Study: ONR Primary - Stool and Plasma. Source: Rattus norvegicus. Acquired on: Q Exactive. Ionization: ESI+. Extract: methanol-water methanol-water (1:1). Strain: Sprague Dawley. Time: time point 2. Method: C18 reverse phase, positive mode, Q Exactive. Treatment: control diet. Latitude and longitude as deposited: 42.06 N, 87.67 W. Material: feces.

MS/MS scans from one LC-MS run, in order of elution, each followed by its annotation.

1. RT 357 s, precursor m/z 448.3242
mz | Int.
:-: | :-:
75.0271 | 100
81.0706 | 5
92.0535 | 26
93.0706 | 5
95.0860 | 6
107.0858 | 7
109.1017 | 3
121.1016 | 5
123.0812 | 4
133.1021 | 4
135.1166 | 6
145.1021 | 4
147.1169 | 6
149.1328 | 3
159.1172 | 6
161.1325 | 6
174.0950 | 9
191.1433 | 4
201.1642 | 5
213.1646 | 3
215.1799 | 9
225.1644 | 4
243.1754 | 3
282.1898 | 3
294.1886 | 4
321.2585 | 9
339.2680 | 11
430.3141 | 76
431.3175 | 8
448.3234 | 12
Best ion formula, uncertain: C27H46NO2S+.
Fragment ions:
75.0271 C3H7S+
81.0706 C6H9+
92.0535 C3H10NS+
93.0706 C7H9+
95.0860 C7H11+
107.0858 C8H11+
121.1016 C9H13+
135.1166 C10H15+
147.1169 C11H15+
159.1172 C12H15+
161.1325 C12H17+
174.0950 C8H16NOS+
201.1642 C15H21+
215.1799 C16H23+
294.1886 C17H28NOS+
321.2585 C24H33+
339.2680 C24H35O+
430.3141 C27H44NOS+ (loss of H2O)
448.3234 precursor

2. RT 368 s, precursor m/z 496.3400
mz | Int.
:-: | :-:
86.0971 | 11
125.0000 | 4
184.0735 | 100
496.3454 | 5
Composition C24H51NO7P+; not identified further.
Fragment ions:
86.0971 C5H12N+
125.0000 C2H6O4P+
184.0735 C5H15NO4P+
496.3454 precursor

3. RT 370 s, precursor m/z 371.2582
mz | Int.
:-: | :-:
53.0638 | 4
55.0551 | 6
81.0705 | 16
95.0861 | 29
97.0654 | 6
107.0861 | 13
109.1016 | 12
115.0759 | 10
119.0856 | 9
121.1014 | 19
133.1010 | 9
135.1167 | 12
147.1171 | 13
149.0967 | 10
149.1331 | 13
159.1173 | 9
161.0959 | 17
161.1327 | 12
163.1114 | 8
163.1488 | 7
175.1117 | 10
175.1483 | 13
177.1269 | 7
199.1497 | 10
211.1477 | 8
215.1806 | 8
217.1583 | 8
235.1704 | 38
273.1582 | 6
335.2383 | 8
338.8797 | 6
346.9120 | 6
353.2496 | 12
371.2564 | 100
[M+H]+ of C24H34O3; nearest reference CC(CCC(=O)O)C1CCC2C3=CC=C4CC(=O)CCC4(C)C3CCC21C, or a close isomer.
Fragment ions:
95.0861 C7H11+
97.0654 C6H9O+
107.0861 C8H11+
119.0856 C9H11+
121.1014 C9H13+
133.1010 C10H13+
135.1167 C10H15+
147.1171 C11H15+
149.0967 C10H13O+
149.1331 C11H17+
159.1173 C12H15+
161.0959 C11H13O+
161.1327 C12H17+
163.1114 C11H15O+
175.1117 C12H15O+
175.1483 C13H19+
177.1269 C12H17O+
199.1497 C15H19+
235.1704 C15H23O2+
335.2383 C24H31O+ (loss of 2 H2O)
353.2496 C24H33O2+ (loss of H2O)
371.2564 precursor

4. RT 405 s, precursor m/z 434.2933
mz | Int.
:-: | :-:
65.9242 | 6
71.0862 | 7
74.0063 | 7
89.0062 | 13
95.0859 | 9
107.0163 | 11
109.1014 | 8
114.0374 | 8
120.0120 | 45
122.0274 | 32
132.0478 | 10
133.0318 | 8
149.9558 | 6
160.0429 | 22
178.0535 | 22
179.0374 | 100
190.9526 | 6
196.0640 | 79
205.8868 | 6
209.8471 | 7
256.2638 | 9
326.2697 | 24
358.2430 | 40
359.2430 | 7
C22H44NO5S+; most likely C22H43NO5S as [M+H]+. No structure assigned.
Fragment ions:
71.0862 C5H11+
74.0063 C2H4NS+
89.0062 C3H5OS+
95.0859 C7H11+
107.0163 C3H7O2S+
109.1014 C8H13+
114.0374 C5H8NS+
120.0120 C3H6NO2S+
122.0274 C3H8NO2S+
132.0478 C5H10NOS+
133.0318 C5H9O2S+
160.0429 C6H10NO2S+
178.0535 C6H12NO3S+
179.0374 C6H11O4S+
196.0640 C6H14NO4S+
256.2638 C16H34NO+
326.2697 C19H36NO3+
358.2430 C19H36NO3S+ (loss of C3H8O2)
Ranked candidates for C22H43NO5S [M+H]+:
CCCCCCCCCCCCCCCC(=O)NC(CSCC(O)CO)C(=O)O (0.50)
CCCCCCCCCCCCCCCC(=O)NC(CSC(CO)CO)C(=O)O (0.09)
something else (0.41)

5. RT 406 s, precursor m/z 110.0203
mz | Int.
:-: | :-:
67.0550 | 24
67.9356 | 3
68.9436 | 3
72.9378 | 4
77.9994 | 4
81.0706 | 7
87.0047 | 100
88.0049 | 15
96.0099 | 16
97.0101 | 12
Not annotated.

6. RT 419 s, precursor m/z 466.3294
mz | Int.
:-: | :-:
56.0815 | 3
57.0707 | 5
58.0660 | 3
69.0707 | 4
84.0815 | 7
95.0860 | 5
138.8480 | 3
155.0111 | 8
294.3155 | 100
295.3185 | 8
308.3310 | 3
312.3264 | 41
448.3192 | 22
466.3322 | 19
C23H49NO6P+; most likely C23H48NO6P as [M+H]+. No structure assigned.
Fragment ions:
57.0707 C4H9+
69.0707 C5H9+
84.0815 C5H10N+
95.0860 C7H11+
155.0111 C3H8O5P+
294.3155 C20H40N+
312.3264 C20H42NO+
448.3192 C23H47NO5P+ (loss of H2O)
466.3322 precursor
